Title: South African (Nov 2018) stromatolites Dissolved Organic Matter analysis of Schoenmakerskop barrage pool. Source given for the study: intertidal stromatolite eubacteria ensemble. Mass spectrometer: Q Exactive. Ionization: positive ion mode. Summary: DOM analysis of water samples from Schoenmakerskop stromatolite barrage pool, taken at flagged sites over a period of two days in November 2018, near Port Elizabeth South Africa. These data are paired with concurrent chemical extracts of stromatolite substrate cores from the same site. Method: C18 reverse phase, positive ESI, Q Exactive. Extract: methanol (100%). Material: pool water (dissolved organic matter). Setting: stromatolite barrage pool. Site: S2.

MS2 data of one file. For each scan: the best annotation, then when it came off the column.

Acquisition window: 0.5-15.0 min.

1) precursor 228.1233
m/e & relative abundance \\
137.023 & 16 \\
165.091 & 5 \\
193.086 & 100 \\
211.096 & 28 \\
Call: Ion formula C11H18NO4+; adduct and structure open. (p = 1.00). Eluted at 4.63 min.
Fragment ions: 211.096 C11H15O4+ | 193.086 C11H13O3+ | 165.091 C10H13O2+

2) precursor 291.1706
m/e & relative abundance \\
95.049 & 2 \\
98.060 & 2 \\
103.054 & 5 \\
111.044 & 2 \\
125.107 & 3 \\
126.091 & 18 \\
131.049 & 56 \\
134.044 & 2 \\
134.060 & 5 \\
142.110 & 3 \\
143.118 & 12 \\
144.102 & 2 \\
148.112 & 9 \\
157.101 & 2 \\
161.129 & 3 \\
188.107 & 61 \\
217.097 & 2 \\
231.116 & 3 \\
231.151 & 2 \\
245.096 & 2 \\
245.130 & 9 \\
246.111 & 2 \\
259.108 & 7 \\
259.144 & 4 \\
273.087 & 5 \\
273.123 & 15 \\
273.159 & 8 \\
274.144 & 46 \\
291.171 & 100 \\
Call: Ion C16H23N2O3+, likely [M+H]+ of C16H22N2O3; structure open. (p = 0.84). Eluted at 4.01 min.
Fragment ions: 291.171 precursor | 274.144 C16H20NO3+ | 273.159 C16H21N2O2+ | 259.144 C15H19N2O2+ | 188.107 C12H14NO+ | 161.129 C7H17N2O2+ | 148.112 C10H14N+ | 143.118 C7H15N2O+ | 134.060 C8H8NO+ | 131.049 C9H7O+ | 126.091 C7H12NO+ | 125.107 C7H13N2+ | 103.054 C8H7+ | 98.060 C5H8NO+

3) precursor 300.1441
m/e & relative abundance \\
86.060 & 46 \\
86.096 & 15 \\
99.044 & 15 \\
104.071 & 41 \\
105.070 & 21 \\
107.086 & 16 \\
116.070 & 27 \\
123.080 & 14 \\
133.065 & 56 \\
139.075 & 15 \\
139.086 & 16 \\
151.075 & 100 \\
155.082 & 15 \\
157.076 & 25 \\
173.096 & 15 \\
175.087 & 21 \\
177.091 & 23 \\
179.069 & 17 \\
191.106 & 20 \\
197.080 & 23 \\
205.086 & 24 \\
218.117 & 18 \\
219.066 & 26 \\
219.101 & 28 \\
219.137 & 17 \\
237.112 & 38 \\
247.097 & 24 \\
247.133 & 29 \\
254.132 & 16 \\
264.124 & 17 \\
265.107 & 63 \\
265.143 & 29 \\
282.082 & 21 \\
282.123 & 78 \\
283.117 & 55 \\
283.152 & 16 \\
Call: Ion formula C14H22NO6+; adduct and structure open. (p = 1.00). Eluted at 4.03 min.
Fragment ions: 283.117 C14H19O6+ | 265.107 C14H17O5+ | 247.097 C14H15O4+ | 237.112 C13H17O4+ | 219.101 C13H15O3+ | 219.066 C12H11O4+ | 218.117 C13H16NO2+ | 205.086 C12H13O3+ | 197.080 C10H13O4+ | 191.106 C12H15O2+ | 177.091 C11H13O2+ | 173.096 C12H13O+ | 151.075 C9H11O2+ | 139.075 C8H11O2+ | 133.065 C9H9O+ | 123.080 C8H11O+ | 116.070 C5H10NO2+ | 107.086 C8H11+ | 105.070 C8H9+ | 104.071 C4H10NO2+ | 99.044 C5H7O2+ | 86.096 C5H12N+ | 86.060 C4H8NO+

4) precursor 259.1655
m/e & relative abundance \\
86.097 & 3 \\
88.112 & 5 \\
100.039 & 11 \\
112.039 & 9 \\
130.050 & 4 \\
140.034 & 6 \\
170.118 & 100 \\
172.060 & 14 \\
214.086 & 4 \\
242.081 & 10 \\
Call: Ion C12H23N2O4+, likely [M+H]+ of C12H22N2O4; structure open. Likely class: Carboxylic acids and derivatives. (p = 0.87). Eluted at 5.06 min.
Fragment ions: 172.060 C7H10NO4+ | 170.118 C9H16NO2+ | 140.034 C6H6NO3+ | 112.039 C5H6NO2+ | 100.039 C4H6NO2+ | 88.112 C5H14N+
Chance of each structure for C12H22N2O4 [M+H]+: CC(C)CCNC(=O)CCC(=O)NC(C)C(=O)O, p=23% | 2-[[4-oxo-4-(pentylamino)butanoyl]amino]propanoic acid, CCCCCNC(=O)CCC(=O)NC(C)C(=O)O, p=18% | something else, p=59%

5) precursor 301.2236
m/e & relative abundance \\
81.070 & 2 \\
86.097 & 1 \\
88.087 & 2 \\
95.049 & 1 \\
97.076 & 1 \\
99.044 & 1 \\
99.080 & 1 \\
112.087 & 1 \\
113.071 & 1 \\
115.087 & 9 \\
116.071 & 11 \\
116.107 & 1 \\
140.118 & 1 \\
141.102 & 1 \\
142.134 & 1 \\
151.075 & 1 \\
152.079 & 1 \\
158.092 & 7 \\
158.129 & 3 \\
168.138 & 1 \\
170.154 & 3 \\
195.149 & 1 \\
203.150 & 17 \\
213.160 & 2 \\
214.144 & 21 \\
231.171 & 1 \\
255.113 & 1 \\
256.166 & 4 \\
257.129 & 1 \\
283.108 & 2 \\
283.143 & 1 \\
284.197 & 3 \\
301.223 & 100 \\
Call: Ion C14H29N4O3+, likely [M+H]+ of C14H28N4O3; structure open. Likely class: Carboxylic acids and derivatives. (p = 0.98). Eluted at 4.02 min.
Fragment ions: 301.223 precursor | 284.197 C14H26N3O3+ | 256.166 C12H22N3O3+ | 231.171 C11H23N2O3+ | 214.144 C11H20NO3+ | 213.160 C11H21N2O2+ | 203.150 C8H19N4O2+ | 170.154 C10H20NO+ | 168.138 C10H18NO+ | 158.129 C7H16N3O+ | 158.092 C6H12N3O2+ | 142.134 C7H16N3+ | 141.102 C7H13N2O+ | 116.107 C6H14NO+ | 116.071 C5H10NO2+ | 115.087 C5H11N2O+ | 113.071 C5H9N2O+ | 99.080 C6H11O+ | 95.049 C6H7O+ | 88.087 C3H10N3+ | 86.097 C5H12N+ | 81.070 C6H9+

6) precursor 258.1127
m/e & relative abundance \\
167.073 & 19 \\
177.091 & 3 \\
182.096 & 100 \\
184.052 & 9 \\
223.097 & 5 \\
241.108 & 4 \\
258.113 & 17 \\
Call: Ion formula C15H16NO3+; adduct and structure open. (p = 0.99). Eluted at 4.19 min.
Fragment ions: 258.113 precursor | 182.096 C13H12N+ | 167.073 C12H9N+•

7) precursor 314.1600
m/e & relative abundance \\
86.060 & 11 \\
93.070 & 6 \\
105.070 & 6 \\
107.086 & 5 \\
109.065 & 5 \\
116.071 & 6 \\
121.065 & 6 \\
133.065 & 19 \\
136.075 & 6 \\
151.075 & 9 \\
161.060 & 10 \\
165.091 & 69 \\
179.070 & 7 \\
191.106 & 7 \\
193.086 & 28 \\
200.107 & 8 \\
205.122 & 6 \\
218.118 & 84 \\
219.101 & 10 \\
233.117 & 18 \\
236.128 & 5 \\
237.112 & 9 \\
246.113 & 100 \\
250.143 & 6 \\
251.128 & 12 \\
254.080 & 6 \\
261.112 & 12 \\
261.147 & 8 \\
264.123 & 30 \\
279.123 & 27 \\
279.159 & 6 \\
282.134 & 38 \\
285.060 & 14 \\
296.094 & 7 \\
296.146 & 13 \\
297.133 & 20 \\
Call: Ion formula C15H24NO6+; adduct and structure open. (p = 0.99). Eluted at 4.88 min.
Fragment ions: 297.133 C15H21O6+ | 282.134 C14H20NO5+ | 279.123 C15H19O5+ | 264.123 C14H18NO4+ | 261.112 C15H17O4+ | 251.128 C14H19O4+ | 250.143 C14H20NO3+ | 246.113 C14H16NO3+ | 237.112 C13H17O4+ | 236.128 C13H18NO3+ | 233.117 C14H17O3+ | 219.101 C13H15O3+ | 218.118 C13H16NO2+ | 205.122 C13H17O2+ | 200.107 C13H14NO+ | 193.086 C11H13O3+ | 191.106 C12H15O2+ | 179.070 C10H11O3+ | 165.091 C10H13O2+ | 161.060 C10H9O2+ | 151.075 C9H11O2+ | 136.075 C8H10NO+ | 133.065 C9H9O+ | 121.065 C8H9O+ | 116.071 C5H10NO2+ | 109.065 C7H9O+ | 107.086 C8H11+ | 105.070 C8H9+ | 93.070 C7H9+ | 86.060 C4H8NO+

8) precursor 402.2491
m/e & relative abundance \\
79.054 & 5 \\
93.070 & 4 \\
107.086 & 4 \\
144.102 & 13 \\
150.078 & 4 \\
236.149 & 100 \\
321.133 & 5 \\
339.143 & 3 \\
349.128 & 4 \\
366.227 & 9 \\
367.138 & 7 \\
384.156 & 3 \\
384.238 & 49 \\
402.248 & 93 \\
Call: Best formula C20H35NO7 as [M+H]+; not identified further. Eluted at 4.67 min.
Fragment ions: 402.248 precursor | 384.238 C20H34NO6+ | 366.227 C20H32NO5+ | 236.149 C10H22NO5+ | 144.102 C7H14NO2+ | 107.086 C8H11+ | 93.070 C7H9+ | 79.054 C6H7+

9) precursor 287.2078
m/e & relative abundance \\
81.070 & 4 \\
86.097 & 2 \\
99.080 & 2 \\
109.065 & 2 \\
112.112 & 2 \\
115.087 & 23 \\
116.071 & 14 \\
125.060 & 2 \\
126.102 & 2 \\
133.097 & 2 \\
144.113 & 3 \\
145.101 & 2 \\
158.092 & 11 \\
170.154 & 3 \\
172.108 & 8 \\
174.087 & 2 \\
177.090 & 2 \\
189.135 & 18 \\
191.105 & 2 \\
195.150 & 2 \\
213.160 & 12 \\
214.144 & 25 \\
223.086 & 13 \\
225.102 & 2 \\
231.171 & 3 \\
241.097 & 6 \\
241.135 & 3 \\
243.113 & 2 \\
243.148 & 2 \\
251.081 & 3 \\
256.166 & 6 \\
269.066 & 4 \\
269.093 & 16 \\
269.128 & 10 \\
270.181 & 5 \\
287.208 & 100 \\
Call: Ion C13H27N4O3+, likely [M+H]+ of C13H26N4O3; structure open. Likely class: Carboxylic acids and derivatives. (p = 0.78). Eluted at 3.85 min.
Fragment ions: 287.208 precursor | 270.181 C13H24N3O3+ | 256.166 C12H22N3O3+ | 231.171 C11H23N2O3+ | 214.144 C11H20NO3+ | 213.160 C11H21N2O2+ | 195.150 C11H19N2O+ | 189.135 C7H17N4O2+ | 174.087 C6H12N3O3+ | 172.108 C7H14N3O2+ | 170.154 C10H20NO+ | 158.092 C6H12N3O2+ | 145.101 C11H13+ | 144.113 C6H14N3O+ | 133.097 C5H13N2O2+ | 126.102 C6H12N3+ | 125.060 C7H9O2+ | 116.071 C5H10NO2+ | 115.087 C5H11N2O+ | 112.112 C7H14N+ | 109.065 C7H9O+ | 99.080 C6H11O+ | 86.097 C5H12N+ | 81.070 C6H9+

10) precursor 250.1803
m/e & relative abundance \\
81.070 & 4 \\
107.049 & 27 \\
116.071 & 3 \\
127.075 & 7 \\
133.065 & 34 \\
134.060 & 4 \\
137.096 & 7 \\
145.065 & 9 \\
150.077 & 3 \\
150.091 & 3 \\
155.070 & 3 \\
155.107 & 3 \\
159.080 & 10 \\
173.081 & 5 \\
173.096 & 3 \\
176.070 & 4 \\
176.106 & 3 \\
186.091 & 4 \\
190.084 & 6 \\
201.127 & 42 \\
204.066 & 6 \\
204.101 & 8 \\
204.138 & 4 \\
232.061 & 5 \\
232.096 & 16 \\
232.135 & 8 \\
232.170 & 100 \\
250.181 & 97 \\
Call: Tentative: N,O-Didesvenlafaxine (C15H23NO2, [M+H]+), CNCC(c1ccc(O)cc1)C1(O)CCCCC1, or a close isomer. Class: Organic oxygen compounds > Organooxygen compounds. Eluted at 4.18 min.
Fragment ions: 250.181 precursor | 232.170 C15H22NO+ | 201.127 C14H17O+ | 173.096 C12H13O+ | 150.091 C9H12NO+ | 133.065 C9H9O+ | 107.049 C7H7O+ | 81.070 C6H9+

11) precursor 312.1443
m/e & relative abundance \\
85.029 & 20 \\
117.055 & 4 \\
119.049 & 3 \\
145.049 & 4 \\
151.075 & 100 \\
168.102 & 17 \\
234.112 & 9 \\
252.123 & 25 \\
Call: Ion formula C15H22NO6+; adduct and structure open. Likely class: Phenols. (p = 1.00). Eluted at 4.20 min.
Fragment ions: 252.123 C13H18NO4+ | 234.112 C13H16NO3+ | 168.102 C9H14NO2+ | 151.075 C9H11O2+ | 85.029 C4H5O2+

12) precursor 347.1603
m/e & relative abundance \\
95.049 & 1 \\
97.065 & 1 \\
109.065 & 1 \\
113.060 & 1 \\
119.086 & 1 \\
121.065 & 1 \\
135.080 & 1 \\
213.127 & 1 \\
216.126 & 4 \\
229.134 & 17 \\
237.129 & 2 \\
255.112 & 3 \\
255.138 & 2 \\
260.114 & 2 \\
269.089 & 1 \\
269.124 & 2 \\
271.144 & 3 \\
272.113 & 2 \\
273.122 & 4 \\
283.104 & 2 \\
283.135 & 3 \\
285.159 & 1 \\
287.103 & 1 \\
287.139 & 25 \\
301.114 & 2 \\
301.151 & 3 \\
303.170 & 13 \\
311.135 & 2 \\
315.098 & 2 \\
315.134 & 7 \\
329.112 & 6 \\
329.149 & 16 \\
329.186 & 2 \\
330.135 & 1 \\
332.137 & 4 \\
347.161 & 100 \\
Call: Ion C18H23N2O5+, likely [M+H]+ of C18H22N2O5; structure open. (p = 0.82). Eluted at 4.22 min.
Fragment ions: 347.161 precursor | 332.137 C17H20N2O5+• | 329.149 C18H21N2O4+ | 315.134 C17H19N2O4+ | 303.170 C17H23N2O3+ | 287.139 C16H19N2O3+ | 287.103 C15H15N2O4+ | 273.122 C15H17N2O3+ | 271.144 C16H19N2O2+ | 255.138 C17H19O2+ | 255.112 C15H15N2O2+ | 229.134 C14H17N2O+ | 216.126 C13H16N2O+• | 213.127 C15H17O+ | 135.080 C9H11O+ | 121.065 C8H9O+ | 119.086 C9H11+ | 113.060 C6H9O2+ | 109.065 C7H9O+ | 97.065 C6H9O+ | 95.049 C6H7O+

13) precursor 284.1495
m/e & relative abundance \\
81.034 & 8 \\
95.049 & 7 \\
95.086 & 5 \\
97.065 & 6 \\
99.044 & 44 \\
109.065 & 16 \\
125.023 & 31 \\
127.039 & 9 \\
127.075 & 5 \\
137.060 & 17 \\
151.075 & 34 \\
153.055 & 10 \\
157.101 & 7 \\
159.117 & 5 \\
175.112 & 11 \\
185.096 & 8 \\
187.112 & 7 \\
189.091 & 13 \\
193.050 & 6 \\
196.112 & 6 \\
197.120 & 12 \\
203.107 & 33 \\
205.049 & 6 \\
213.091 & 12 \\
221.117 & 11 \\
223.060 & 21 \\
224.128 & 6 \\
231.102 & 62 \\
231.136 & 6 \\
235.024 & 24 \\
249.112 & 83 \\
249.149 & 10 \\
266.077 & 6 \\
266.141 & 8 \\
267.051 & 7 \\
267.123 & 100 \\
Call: Ion formula C14H22NO5+; adduct and structure open. (p = 1.00). Eluted at 4.68 min.
Fragment ions: 267.123 C14H19O5+ | 249.112 C14H17O4+ | 231.102 C14H15O3+ | 224.128 C12H18NO3+ | 221.117 C13H17O3+ | 213.091 C14H13O2+ | 203.107 C13H15O2+ | 189.091 C12H13O2+ | 187.112 C13H15O+ | 185.096 C13H13O+ | 175.112 C12H15O+ | 159.117 C12H15+ | 157.101 C12H13+ | 153.055 C8H9O3+ | 151.075 C9H11O2+ | 137.060 C8H9O2+ | 127.075 C7H11O2+ | 127.039 C6H7O3+ | 125.023 C6H5O3+ | 109.065 C7H9O+ | 99.044 C5H7O2+ | 97.065 C6H9O+ | 95.086 C7H11+ | 95.049 C6H7O+ | 81.034 C5H5O+

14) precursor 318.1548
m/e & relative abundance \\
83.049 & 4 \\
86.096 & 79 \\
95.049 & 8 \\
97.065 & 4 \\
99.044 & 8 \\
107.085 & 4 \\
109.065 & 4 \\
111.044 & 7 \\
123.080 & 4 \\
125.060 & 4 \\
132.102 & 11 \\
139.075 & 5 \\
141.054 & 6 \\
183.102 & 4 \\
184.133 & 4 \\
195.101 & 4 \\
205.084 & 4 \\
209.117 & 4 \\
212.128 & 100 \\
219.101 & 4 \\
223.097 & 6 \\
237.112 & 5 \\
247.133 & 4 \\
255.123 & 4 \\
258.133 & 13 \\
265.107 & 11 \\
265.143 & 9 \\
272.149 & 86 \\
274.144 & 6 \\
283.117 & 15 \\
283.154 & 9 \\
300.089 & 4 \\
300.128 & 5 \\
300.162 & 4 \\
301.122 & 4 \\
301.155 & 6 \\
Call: Ion formula C14H24NO7+; adduct and structure open. Likely class: Carboxylic acids and derivatives. (p = 1.00). Eluted at 4.49 min.
Fragment ions: 283.117 C14H19O6+ | 272.149 C13H22NO5+ | 265.107 C14H17O5+ | 258.133 C12H20NO5+ | 255.123 C13H19O5+ | 237.112 C13H17O4+ | 223.097 C12H15O4+ | 212.128 C11H18NO3+ | 209.117 C12H17O3+ | 184.133 C10H18NO2+ | 183.102 C10H15O3+ | 141.054 C7H9O3+ | 139.075 C8H11O2+ | 132.102 C6H14NO2+ | 125.060 C7H9O2+ | 111.044 C6H7O2+ | 107.085 C8H11+ | 99.044 C5H7O2+ | 95.049 C6H7O+ | 86.096 C5H12N+ | 83.049 C5H7O+

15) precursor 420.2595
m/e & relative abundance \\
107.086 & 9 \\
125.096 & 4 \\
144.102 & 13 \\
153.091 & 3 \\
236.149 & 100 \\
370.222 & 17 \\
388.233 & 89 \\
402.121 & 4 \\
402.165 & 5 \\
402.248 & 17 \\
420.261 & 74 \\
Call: The ion is best explained as C20H38NO8+. Eluted at 4.18 min.
Fragment ions: 420.261 precursor | 402.248 C20H36NO7+ | 388.233 C19H34NO7+ | 370.222 C19H32NO6+ | 236.149 C10H22NO5+ | 144.102 C7H14NO2+ | 107.086 C8H11+
